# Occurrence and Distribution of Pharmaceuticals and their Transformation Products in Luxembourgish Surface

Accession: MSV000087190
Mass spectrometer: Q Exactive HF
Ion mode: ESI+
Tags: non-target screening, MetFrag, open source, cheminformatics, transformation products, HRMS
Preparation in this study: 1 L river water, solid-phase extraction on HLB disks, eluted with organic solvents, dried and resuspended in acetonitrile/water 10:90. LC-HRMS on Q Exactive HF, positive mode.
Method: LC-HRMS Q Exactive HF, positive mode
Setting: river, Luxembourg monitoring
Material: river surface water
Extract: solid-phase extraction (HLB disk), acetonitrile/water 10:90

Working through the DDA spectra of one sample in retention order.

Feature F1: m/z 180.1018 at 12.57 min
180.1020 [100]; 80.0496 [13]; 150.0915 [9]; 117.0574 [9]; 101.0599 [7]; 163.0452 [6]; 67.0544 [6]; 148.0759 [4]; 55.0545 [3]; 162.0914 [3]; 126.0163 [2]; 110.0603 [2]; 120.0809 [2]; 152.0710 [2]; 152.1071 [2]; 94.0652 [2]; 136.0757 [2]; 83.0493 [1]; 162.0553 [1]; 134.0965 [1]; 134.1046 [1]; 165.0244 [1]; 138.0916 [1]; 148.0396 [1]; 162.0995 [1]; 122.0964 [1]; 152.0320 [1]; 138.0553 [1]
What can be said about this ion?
The ion is C10H14NO2+. Estimated probability 0.99.
Peaks:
- 55.0545 = C4H7+
- 67.0544 = C5H7+
- 80.0496 = C5H6N+
- 83.0493 = C5H7O+ loss of C5H7NO
- 94.0652 = C6H8N+ loss of C4H6O2
- 101.0599 = C5H9O2+ loss of C5H5N
- 110.0603 = C6H8NO+ loss of C4H6O
- 117.0574 = C8H7N+•
- 120.0809 = C8H10N+ loss of C2H4O2
- 122.0964 = C8H12N+ loss of C2H2O2
- 134.0965 = C9H12N+ loss of CH2O2
- 136.0757 = C8H10NO+ loss of C2H4O
- 138.0553 = C7H8NO2+ loss of C3H6
- 138.0916 = C8H12NO+ loss of C2H2O
- 148.0759 = C9H10NO+ loss of CH4O
- 150.0915 = C9H12NO+ loss of CH2O
- 152.0710 = C8H10NO2+ loss of C2H4
- 152.1071 = C9H14NO+ loss of CO
- 162.0914 = C10H12NO+ loss of H2O
- 180.1020 = C10H14NO2+ (precursor)

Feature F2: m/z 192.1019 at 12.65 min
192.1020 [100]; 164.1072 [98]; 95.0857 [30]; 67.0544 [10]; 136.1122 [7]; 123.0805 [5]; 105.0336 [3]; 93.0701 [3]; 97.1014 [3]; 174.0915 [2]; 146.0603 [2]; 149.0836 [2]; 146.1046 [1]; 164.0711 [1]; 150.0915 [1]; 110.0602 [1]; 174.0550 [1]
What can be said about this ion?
The ion is C11H14NO2+. Estimated probability 0.98.
Peaks:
- 67.0544 = C5H7+
- 95.0857 = C7H11+ loss of C4H3NO2
- 123.0805 = C8H11O+ loss of C3H3NO
- 136.1122 = C9H14N+ loss of C2O2
- 164.1072 = C10H14NO+ loss of CO
- 192.1020 = C11H14NO2+ (precursor)

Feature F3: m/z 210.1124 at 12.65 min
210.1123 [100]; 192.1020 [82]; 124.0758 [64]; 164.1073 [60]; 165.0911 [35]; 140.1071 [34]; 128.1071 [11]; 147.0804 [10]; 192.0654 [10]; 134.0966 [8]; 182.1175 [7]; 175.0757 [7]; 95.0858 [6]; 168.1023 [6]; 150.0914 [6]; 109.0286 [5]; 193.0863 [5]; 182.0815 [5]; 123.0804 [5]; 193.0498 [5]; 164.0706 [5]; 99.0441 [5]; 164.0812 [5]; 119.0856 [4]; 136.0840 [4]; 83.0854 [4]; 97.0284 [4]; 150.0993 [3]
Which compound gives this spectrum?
The ion is C11H16NO3+. Estimated probability 1.00.
Peaks:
- 83.0854 = C6H11+
- 95.0858 = C7H11+
- 97.0284 = C5H5O2+
- 99.0441 = C5H7O2+
- 109.0286 = C6H5O2+
- 119.0856 = C9H11+ loss of C2H5NO3
- 123.0804 = C8H11O+ loss of C3H5NO2
- 124.0758 = C7H10NO+ loss of C4H6O2
- 128.1071 = C7H14NO+ loss of C4H2O2
- 134.0966 = C9H12N+ loss of C2H4O3
- 140.1071 = C8H14NO+ loss of C3H2O2
- 147.0804 = C10H11O+ loss of CH5NO2
- 150.0914 = C9H12NO+ loss of C2H4O2
- 164.0706 = C9H10NO2+ loss of C2H6O
- 164.1073 = C10H14NO+ loss of CH2O2
- 165.0911 = C10H13O2+ loss of CH3NO
- 168.1023 = C9H14NO2+ loss of C2H2O
- 175.0757 = C11H11O2+ loss of H2O + NH3
- 182.0815 = C9H12NO3+ loss of C2H4
- 182.1175 = C10H16NO2+ loss of CO
- 192.1020 = C11H14NO2+ loss of H2O
- 193.0863 = C11H13O3+ loss of NH3
- 210.1123 = C11H16NO3+ (precursor)

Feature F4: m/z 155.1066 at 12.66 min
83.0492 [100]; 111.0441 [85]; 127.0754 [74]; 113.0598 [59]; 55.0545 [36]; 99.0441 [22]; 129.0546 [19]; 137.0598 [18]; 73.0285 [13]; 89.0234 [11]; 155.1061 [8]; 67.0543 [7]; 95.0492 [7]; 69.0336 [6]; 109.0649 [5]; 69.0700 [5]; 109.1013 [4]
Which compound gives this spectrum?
Ion C9H15O2+, likely [M+H]+ of C9H14O2; structure open. Estimated probability 0.76.
Peaks:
- 55.0545 = C4H7+
- 67.0543 = C5H7+ loss of C4H8O2
- 69.0336 = C4H5O+ loss of C5H10O
- 69.0700 = C5H9+ loss of C4H6O2
- 73.0285 = C3H5O2+ loss of C6H10
- 83.0492 = C5H7O+ loss of C4H8O
- 95.0492 = C6H7O+ loss of C3H8O
- 99.0441 = C5H7O2+ loss of C4H8
- 109.0649 = C7H9O+ loss of C2H6O
- 111.0441 = C6H7O2+ loss of C3H8
- 113.0598 = C6H9O2+ loss of C3H6
- 127.0754 = C7H11O2+ loss of C2H4
- 155.1061 = C9H15O2+ (precursor)

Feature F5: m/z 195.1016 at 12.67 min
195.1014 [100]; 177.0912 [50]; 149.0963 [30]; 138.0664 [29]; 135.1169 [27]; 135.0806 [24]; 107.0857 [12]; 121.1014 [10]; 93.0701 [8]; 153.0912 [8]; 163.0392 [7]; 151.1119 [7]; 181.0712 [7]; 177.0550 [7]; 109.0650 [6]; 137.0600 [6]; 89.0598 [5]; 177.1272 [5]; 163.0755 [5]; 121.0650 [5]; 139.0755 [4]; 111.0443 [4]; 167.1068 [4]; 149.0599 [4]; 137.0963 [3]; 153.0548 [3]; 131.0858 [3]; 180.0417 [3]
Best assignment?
The ion is C11H15O3+. Estimated probability 1.00.
Peaks:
- 93.0701 = C7H9+
- 107.0857 = C8H11+ loss of C3H4O3
- 109.0650 = C7H9O+ loss of C4H6O2
- 111.0443 = C6H7O2+ loss of C5H8O
- 121.0650 = C8H9O+ loss of C3H6O2
- 121.1014 = C9H13+ loss of C2H2O3
- 131.0858 = C10H11+ loss of CH2O2 + H2O
- 135.0806 = C9H11O+ loss of C2H4O2
- 137.0600 = C8H9O2+ loss of C3H6O
- 137.0963 = C9H13O+ loss of C2H2O2
- 139.0755 = C8H11O2+ loss of C3H4O
- 149.0599 = C9H9O2+ loss of C2H6O
- 149.0963 = C10H13O+ loss of CH2O2
- 151.1119 = C10H15O+ loss of CO2
- 153.0548 = C8H9O3+ loss of C3H6
- 153.0912 = C9H13O2+ loss of C2H2O
- 163.0755 = C10H11O2+ loss of CH4O
- 167.1068 = C10H15O2+ loss of CO
- 177.0912 = C11H13O2+ loss of H2O
- 195.1014 = C11H15O3+ (precursor)

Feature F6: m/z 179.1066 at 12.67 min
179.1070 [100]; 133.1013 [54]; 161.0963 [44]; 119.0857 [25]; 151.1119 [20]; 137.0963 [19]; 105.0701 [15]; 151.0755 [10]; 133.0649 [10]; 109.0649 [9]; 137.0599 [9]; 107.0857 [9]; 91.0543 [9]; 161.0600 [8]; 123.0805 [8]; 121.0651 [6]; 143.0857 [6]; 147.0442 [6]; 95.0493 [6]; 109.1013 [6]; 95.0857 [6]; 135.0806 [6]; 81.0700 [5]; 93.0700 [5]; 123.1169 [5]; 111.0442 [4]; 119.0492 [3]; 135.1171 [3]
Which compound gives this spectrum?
The ion is C11H15O2+. Estimated probability 1.00.
Peaks:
- 81.0700 = C6H9+ loss of C5H6O2
- 91.0543 = C7H7+ loss of C4H8O2
- 93.0700 = C7H9+ loss of C4H6O2
- 95.0493 = C6H7O+ loss of C5H8O
- 95.0857 = C7H11+ loss of C4H4O2
- 105.0701 = C8H9+ loss of C3H6O2
- 107.0857 = C8H11+ loss of C3H4O2
- 109.0649 = C7H9O+ loss of C4H6O
- 109.1013 = C8H13+ loss of C3H2O2
- 111.0442 = C6H7O2+ loss of C5H8
- 119.0492 = C8H7O+ loss of C3H8O
- 119.0857 = C9H11+ loss of C2H4O2
- 121.0651 = C8H9O+ loss of C3H6O
- 123.0805 = C8H11O+ loss of C3H4O
- 123.1169 = C9H15+ loss of C2O2
- 133.0649 = C9H9O+ loss of C2H6O
- 133.1013 = C10H13+ loss of CH2O2
- 135.0806 = C9H11O+ loss of C2H4O
- 135.1171 = C10H15+ loss of CO2
- 137.0599 = C8H9O2+ loss of C3H6
- 137.0963 = C9H13O+ loss of C2H2O
- 143.0857 = C11H11+ loss of 2 H2O
- 151.0755 = C9H11O2+ loss of C2H4
- 151.1119 = C10H15O+ loss of CO
- 161.0963 = C11H13O+ loss of H2O
- 179.1070 = C11H15O2+ (precursor)

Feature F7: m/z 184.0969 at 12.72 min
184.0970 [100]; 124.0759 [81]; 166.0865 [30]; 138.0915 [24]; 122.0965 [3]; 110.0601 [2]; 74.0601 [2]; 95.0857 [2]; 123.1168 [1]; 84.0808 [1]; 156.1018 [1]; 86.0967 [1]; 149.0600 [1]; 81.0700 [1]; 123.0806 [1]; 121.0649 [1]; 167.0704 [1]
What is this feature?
Ion C9H14NO3+, likely [M+H]+ of C9H13NO3; structure open. Estimated probability 0.91.
Candidates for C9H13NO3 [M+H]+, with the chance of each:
- CC1(C)OC(=O)C2C(=O)NCCC21 (0.07)
- O=C(O)CC12CCCN1C(=O)CC2 (in silico) (0.04)
- not listed (0.89)
Peaks:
- 124.0759 = C7H10NO+ loss of C2H4O2
- 138.0915 = C8H12NO+ loss of CH2O2
- 166.0865 = C9H12NO2+ loss of H2O
- 184.0970 = C9H14NO3+ (precursor)

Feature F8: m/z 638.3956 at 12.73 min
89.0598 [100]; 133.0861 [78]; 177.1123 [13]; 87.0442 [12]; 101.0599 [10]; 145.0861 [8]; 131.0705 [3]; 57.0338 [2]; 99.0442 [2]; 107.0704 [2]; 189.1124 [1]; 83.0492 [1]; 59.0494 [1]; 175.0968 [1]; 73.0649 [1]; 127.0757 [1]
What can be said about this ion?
Ion C27H60NO15+, likely [M+NH4]+ of C27H56O15; structure open. Class: Glycerolipids. Estimated probability 0.96.
Candidates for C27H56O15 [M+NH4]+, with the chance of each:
- OCCOCCOCCOCCOCCOCCOCCOCCOCCOCCOCCOCOCCOCCO (0.11)
- OCCOCCOCCOCCOCCOCCOCC(O)COCCOCCOCCOCCOCCOCCO (in silico) (0.10)
- not listed (0.79)
Peaks:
- 87.0442 = C4H7O2+
- 89.0598 = C4H9O2+
- 101.0599 = C5H9O2+
- 133.0861 = C6H13O3+
- 145.0861 = C7H13O3+
- 177.1123 = C8H17O4+

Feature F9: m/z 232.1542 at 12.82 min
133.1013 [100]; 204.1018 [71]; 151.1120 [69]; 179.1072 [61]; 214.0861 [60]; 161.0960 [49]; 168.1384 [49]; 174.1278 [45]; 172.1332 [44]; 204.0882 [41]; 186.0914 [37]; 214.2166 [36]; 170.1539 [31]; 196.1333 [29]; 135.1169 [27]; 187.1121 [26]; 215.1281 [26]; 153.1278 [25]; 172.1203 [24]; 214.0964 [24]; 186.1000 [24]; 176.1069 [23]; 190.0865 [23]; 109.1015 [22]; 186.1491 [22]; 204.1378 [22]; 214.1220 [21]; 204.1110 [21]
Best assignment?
The ion is C11H22NO4+. Estimated probability 0.92.
Peaks:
- 109.1015 = C8H13+
- 133.1013 = C10H13+ loss of CH9NO4
- 135.1169 = C10H15+ loss of CH7NO4
- 151.1120 = C10H15O+ loss of CH7NO3
- 153.1278 = C10H17O+ loss of CH5NO3
- 161.0960 = C11H13O+ loss of H9NO3
- 168.1384 = C10H18NO+ loss of CH2O2 + H2O
- 170.1539 = C10H20NO+ loss of CH2O3
- 172.1332 = C9H18NO2+ loss of C2H4O2
- 179.1072 = C11H15O2+ loss of 2 H2O + NH3
- 186.1491 = C10H20NO2+ loss of CH2O2
- 196.1333 = C11H18NO2+ loss of 2 H2O
- 215.1281 = C11H19O4+ loss of NH3

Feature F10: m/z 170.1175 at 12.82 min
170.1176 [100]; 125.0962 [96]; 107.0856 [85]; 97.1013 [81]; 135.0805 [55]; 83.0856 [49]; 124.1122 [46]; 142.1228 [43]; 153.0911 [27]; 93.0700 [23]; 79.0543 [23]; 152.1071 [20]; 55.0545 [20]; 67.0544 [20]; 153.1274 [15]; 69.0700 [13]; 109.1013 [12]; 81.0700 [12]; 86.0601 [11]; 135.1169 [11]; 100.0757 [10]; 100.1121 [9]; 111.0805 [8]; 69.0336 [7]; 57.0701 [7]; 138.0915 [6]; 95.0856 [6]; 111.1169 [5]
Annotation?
The ion is C9H16NO2+. May be an in-source fragment. Estimated probability 1.00.
Peaks:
- 55.0545 = C4H7+
- 57.0701 = C4H9+
- 67.0544 = C5H7+
- 69.0336 = C4H5O+
- 69.0700 = C5H9+
- 79.0543 = C6H7+ loss of C3H9NO2
- 81.0700 = C6H9+ loss of C3H7NO2
- 83.0856 = C6H11+ loss of C3H5NO2
- 86.0601 = C4H8NO+ loss of C5H8O
- 93.0700 = C7H9+ loss of C2H7NO2
- 95.0856 = C7H11+ loss of C2H5NO2
- 97.1013 = C7H13+ loss of C2H3NO2
- 100.0757 = C5H10NO+ loss of C4H6O
- 100.1121 = C6H14N+ loss of C3H2O2
- 107.0856 = C8H11+ loss of CH5NO2
- 109.1013 = C8H13+ loss of CH3NO2
- 111.0805 = C7H11O+ loss of C2H5NO
- 111.1169 = C8H15+ loss of CHNO2
- 124.1122 = C8H14N+ loss of CH2O2
- 125.0962 = C8H13O+ loss of CH3NO
- 135.0805 = C9H11O+ loss of H2O + NH3
- 138.0915 = C8H12NO+ loss of CH4O
- 142.1228 = C8H16NO+ loss of CO
- 152.1071 = C9H14NO+ loss of H2O
- 153.0911 = C9H13O2+ loss of NH3
- 170.1176 = C9H16NO2+ (precursor)

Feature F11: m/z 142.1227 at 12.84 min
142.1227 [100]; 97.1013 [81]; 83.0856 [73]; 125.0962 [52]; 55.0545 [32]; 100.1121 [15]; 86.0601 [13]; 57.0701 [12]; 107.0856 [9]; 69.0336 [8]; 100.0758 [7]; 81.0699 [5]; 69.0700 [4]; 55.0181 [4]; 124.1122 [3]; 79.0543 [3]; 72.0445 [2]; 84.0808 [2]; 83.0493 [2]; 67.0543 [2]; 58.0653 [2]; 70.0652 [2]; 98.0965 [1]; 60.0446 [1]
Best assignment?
The ion is C8H16NO+. Estimated probability 1.00.
Peaks:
- 55.0181 = C3H3O+ loss of C5H13N
- 55.0545 = C4H7+ loss of C4H9NO
- 57.0701 = C4H9+ loss of C4H7NO
- 69.0336 = C4H5O+ loss of C4H11N
- 69.0700 = C5H9+ loss of C3H7NO
- 81.0699 = C6H9+ loss of C2H7NO
- 83.0856 = C6H11+ loss of C2H5NO
- 86.0601 = C4H8NO+ loss of C4H8
- 97.1013 = C7H13+ loss of CH3NO
- 100.0758 = C5H10NO+ loss of C3H6
- 100.1121 = C6H14N+ loss of C2H2O
- 107.0856 = C8H11+ loss of H2O + NH3
- 124.1122 = C8H14N+ loss of H2O
- 125.0962 = C8H13O+ loss of NH3
- 142.1227 = C8H16NO+ (precursor)

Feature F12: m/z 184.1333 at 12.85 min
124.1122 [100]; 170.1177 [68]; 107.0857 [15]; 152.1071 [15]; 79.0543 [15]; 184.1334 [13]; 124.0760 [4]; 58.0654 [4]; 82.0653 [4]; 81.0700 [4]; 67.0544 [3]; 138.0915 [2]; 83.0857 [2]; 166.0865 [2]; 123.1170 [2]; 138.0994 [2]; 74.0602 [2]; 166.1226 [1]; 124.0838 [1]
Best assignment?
The ion is C10H18NO2+. Estimated probability 1.00.
Peaks:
- 58.0654 = C3H8N+
- 79.0543 = C6H7+
- 82.0653 = C5H8N+
- 107.0857 = C8H11+ loss of C2H7NO2
- 124.0760 = C7H10NO+ loss of C3H8O
- 124.1122 = C8H14N+ loss of C2H4O2
- 152.1071 = C9H14NO+ loss of CH4O
- 170.1177 = C9H16NO2+ loss of CH2
- 184.1334 = C10H18NO2+ (precursor)

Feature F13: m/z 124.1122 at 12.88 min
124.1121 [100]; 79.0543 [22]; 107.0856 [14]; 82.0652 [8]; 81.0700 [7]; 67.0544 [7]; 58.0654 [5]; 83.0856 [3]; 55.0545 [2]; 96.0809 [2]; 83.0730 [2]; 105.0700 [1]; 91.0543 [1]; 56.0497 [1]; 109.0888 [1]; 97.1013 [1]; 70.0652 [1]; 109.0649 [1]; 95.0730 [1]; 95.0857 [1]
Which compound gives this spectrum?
The ion is C8H14N+. May be an in-source fragment. Estimated probability 0.95.
Peaks:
- 55.0545 = C4H7+ loss of C4H7N
- 56.0497 = C3H6N+ loss of C5H8
- 58.0654 = C3H8N+ loss of C5H6
- 67.0544 = C5H7+ loss of C3H7N
- 79.0543 = C6H7+ loss of C2H7N
- 81.0700 = C6H9+ loss of C2H5N
- 82.0652 = C5H8N+ loss of C3H6
- 83.0856 = C6H11+ loss of C2H3N
- 96.0809 = C6H10N+ loss of C2H4
- 97.1013 = C7H13+ loss of HCN
- 107.0856 = C8H11+ loss of NH3
- 124.1121 = C8H14N+ (precursor)

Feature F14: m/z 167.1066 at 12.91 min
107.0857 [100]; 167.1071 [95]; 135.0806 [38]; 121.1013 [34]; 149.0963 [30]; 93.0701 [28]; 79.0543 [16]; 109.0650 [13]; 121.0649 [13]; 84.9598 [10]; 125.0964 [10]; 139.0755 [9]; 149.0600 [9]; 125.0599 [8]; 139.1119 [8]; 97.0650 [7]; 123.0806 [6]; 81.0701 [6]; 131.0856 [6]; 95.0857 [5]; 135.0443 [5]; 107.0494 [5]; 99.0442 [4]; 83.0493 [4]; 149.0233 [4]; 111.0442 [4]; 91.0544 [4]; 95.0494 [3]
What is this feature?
The ion is C10H15O2+. Estimated probability 1.00.
Peaks:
- 79.0543 = C6H7+ loss of C4H8O2
- 81.0701 = C6H9+ loss of C4H6O2
- 83.0493 = C5H7O+ loss of C5H8O
- 93.0701 = C7H9+ loss of C3H6O2
- 95.0857 = C7H11+ loss of C3H4O2
- 97.0650 = C6H9O+ loss of C4H6O
- 99.0442 = C5H7O2+ loss of C5H8
- 107.0494 = C7H7O+ loss of C3H8O
- 107.0857 = C8H11+ loss of C2H4O2
- 109.0650 = C7H9O+ loss of C3H6O
- 121.0649 = C8H9O+ loss of C2H6O
- 121.1013 = C9H13+ loss of CH2O2
- 123.0806 = C8H11O+ loss of C2H4O
- 125.0599 = C7H9O2+ loss of C3H6
- 125.0964 = C8H13O+ loss of C2H2O
- 131.0856 = C10H11+ loss of 2 H2O
- 135.0806 = C9H11O+ loss of CH4O
- 139.0755 = C8H11O2+ loss of C2H4
- 139.1119 = C9H15O+ loss of CO
- 149.0963 = C10H13O+ loss of H2O
- 167.1071 = C10H15O2+ (precursor)

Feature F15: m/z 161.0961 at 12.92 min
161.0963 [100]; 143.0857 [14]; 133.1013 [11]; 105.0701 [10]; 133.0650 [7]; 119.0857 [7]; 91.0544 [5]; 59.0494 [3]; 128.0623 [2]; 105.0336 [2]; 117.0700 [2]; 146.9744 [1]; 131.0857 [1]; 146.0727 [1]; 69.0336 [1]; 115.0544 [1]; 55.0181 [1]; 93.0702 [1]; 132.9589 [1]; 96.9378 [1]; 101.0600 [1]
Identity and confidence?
The ion is C11H13O+. Estimated probability 1.00.
Peaks:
- 55.0181 = C3H3O+
- 59.0494 = C3H7O+
- 69.0336 = C4H5O+ loss of C7H8
- 91.0544 = C7H7+ loss of C4H6O
- 93.0702 = C7H9+ loss of C4H4O
- 105.0336 = C7H5O+ loss of C4H8
- 105.0701 = C8H9+ loss of C3H4O
- 115.0544 = C9H7+ loss of C2H6O
- 117.0700 = C9H9+ loss of C2H4O
- 119.0857 = C9H11+ loss of C2H2O
- 128.0623 = C10H8+•
- 131.0857 = C10H11+ loss of CH2O
- 133.0650 = C9H9O+ loss of C2H4
- 133.1013 = C10H13+ loss of CO
- 143.0857 = C11H11+ loss of H2O
- 161.0963 = C11H13O+ (precursor)

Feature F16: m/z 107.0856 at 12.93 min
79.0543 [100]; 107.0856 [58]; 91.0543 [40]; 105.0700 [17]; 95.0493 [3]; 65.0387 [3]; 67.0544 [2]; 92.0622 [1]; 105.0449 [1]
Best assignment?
The ion is C8H11+. Estimated probability 1.00.
Peaks:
- 79.0543 = C6H7+ loss of C2H4
- 91.0543 = C7H7+ loss of CH4
- 107.0856 = C8H11+ (precursor)

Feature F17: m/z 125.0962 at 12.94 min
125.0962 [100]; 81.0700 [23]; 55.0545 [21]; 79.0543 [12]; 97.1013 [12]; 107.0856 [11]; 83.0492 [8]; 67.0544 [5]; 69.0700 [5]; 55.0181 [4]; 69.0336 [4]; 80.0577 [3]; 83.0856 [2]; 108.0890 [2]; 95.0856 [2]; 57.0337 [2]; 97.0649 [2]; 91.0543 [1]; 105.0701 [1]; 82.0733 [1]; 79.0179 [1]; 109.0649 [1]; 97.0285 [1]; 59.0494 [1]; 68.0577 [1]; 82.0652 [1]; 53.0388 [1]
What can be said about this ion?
The ion is C8H13O+. May be an in-source fragment. Estimated probability 1.00.
Peaks:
- 55.0181 = C3H3O+ loss of C5H10
- 55.0545 = C4H7+ loss of C4H6O
- 57.0337 = C3H5O+ loss of C5H8
- 67.0544 = C5H7+ loss of C3H6O
- 69.0336 = C4H5O+ loss of C4H8
- 69.0700 = C5H9+ loss of C3H4O
- 79.0543 = C6H7+ loss of C2H6O
- 81.0700 = C6H9+ loss of C2H4O
- 83.0492 = C5H7O+ loss of C3H6
- 83.0856 = C6H11+ loss of C2H2O
- 91.0543 = C7H7+ loss of CH6O
- 95.0856 = C7H11+ loss of CH2O
- 97.0649 = C6H9O+ loss of C2H4
- 97.1013 = C7H13+ loss of CO
- 107.0856 = C8H11+ loss of H2O
- 125.0962 = C8H13O+ (precursor)

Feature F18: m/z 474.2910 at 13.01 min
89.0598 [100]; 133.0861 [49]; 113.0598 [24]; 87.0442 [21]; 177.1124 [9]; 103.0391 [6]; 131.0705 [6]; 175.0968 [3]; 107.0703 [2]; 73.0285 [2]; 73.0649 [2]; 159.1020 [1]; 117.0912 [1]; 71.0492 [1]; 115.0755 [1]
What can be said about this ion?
Ion C20H44NO11+, likely [M+NH4]+ of C20H40O11; structure open. Estimated probability 0.90.
Candidates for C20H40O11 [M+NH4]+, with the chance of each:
- O=C(O)CCCOCCOCCOCCOCCOCCOCCOCCOCCO (in silico) (0.07)
- COC(=O)CCOCCOCCOCCOCCOCCOCCOCCOCCO (0.06)
- not listed (0.87)
Peaks:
- 87.0442 = C4H7O2+
- 89.0598 = C4H9O2+
- 103.0391 = C4H7O3+
- 113.0598 = C6H9O2+
- 131.0705 = C6H11O3+
- 133.0861 = C6H13O3+
- 177.1124 = C8H17O4+

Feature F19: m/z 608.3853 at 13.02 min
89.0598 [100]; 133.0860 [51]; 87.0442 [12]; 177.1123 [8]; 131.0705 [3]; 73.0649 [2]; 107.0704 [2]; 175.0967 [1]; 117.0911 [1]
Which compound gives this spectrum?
Tentative: HO-PEG13-OH (C26H54O14, [M+NH4]+), OCCOCCOCCOCCOCCOCCOCCOCCOCCOCCOCCOCCOCCO, or a close isomer.
Peaks:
- 73.0649 = C4H9O+
- 87.0442 = C4H7O2+
- 89.0598 = C4H9O2+
- 117.0911 = C6H13O2+
- 133.0860 = C6H13O3+
- 177.1123 = C8H17O4+

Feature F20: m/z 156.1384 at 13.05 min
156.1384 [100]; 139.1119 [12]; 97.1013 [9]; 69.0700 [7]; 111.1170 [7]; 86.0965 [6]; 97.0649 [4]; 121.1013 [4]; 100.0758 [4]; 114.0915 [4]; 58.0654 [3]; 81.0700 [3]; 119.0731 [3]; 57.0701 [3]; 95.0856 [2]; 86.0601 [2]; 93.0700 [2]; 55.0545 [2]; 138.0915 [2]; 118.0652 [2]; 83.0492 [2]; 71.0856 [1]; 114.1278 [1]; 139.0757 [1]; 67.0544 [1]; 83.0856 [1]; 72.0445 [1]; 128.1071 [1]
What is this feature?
The ion is C9H18NO+. Estimated probability 0.99.
Peaks:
- 55.0545 = C4H7+
- 57.0701 = C4H9+ loss of C5H9NO
- 58.0654 = C3H8N+ loss of C6H10O
- 67.0544 = C5H7+ loss of C4H11NO
- 69.0700 = C5H9+ loss of C4H9NO
- 71.0856 = C5H11+ loss of C4H7NO
- 72.0445 = C3H6NO+ loss of C6H12
- 81.0700 = C6H9+ loss of C3H9NO
- 83.0492 = C5H7O+ loss of C4H11N
- 83.0856 = C6H11+ loss of C3H7NO
- 86.0601 = C4H8NO+ loss of C5H10
- 86.0965 = C5H12N+ loss of C4H6O
- 93.0700 = C7H9+ loss of C2H9NO
- 95.0856 = C7H11+ loss of C2H7NO
- 97.0649 = C6H9O+ loss of C3H9N
- 97.1013 = C7H13+ loss of C2H5NO
- 100.0758 = C5H10NO+ loss of C4H8
- 111.1170 = C8H15+ loss of CH3NO
- 114.0915 = C6H12NO+ loss of C3H6
- 114.1278 = C7H16N+ loss of C2H2O
- 121.1013 = C9H13+ loss of H2O + NH3
- 128.1071 = C7H14NO+ loss of C2H4
- 139.1119 = C9H15O+ loss of NH3
- 156.1384 = C9H18NO+ (precursor)
